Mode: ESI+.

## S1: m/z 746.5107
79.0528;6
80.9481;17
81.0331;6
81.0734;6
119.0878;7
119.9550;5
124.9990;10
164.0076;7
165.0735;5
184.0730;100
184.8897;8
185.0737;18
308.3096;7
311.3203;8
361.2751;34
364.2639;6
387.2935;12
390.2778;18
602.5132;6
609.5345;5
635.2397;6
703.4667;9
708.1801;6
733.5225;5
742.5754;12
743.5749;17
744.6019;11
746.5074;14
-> Tentative composition C43H73NO7P+. Class: Glycerophospholipids. (p = 0.74). RT 825 s.
Peaks:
  81.0331 C5H5O+
  124.9990 C2H6O4P+
  184.0730 C5H15NO4P+
  361.2751 C26H35N+•
  390.2778 C27H36NO+
  602.5132 C38H68NO4+
  703.4667 C41H68O7P+ (C2H5N lost)
  746.5074 C43H73NO7P+ precursor

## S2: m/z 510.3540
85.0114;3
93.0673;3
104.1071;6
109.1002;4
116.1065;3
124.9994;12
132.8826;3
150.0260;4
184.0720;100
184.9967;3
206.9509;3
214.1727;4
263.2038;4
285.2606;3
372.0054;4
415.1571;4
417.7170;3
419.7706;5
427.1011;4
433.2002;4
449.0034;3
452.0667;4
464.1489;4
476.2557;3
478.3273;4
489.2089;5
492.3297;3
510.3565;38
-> Fragments are those of a lysophosphatidylcholine. Mass fits LPC 17:0, C25H52NO7P, as [M+H]+. RT 447 s.
Peaks:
  104.1071 C5H14NO+
  124.9994 C2H6O4P+
  184.0720 C5H15NO4P+
  510.3565 C25H53NO7P+ precursor

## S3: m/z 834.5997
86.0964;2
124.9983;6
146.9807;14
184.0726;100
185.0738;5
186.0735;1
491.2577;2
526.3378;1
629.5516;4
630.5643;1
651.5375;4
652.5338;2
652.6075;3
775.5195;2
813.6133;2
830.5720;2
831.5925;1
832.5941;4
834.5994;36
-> [M+H]+ of PC 40:6, C48H84NO8P. (p = 0.93). RT 771 s.
Peaks:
  124.9983 C2H6O4P+
  184.0726 C5H15NO4P+
  834.5994 C48H85NO8P+ precursor

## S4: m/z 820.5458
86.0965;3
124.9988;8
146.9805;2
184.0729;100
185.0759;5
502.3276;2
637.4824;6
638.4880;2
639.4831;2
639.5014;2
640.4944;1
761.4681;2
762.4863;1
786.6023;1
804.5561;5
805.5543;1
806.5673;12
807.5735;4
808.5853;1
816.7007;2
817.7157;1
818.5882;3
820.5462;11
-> Composition C44H80NNaO9P+; not identified further. Class: Glycerophospholipids. This ion alone may not settle the call. (p = 0.97). RT 684 s.

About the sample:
Sample origin: Homo sapiens
Acquired on: maXis 4G
Preparation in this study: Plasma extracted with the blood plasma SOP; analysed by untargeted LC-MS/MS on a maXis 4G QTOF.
Clinical group: liver cirrhosis
Material: blood plasma
Study: Nobel twin study blood plasma
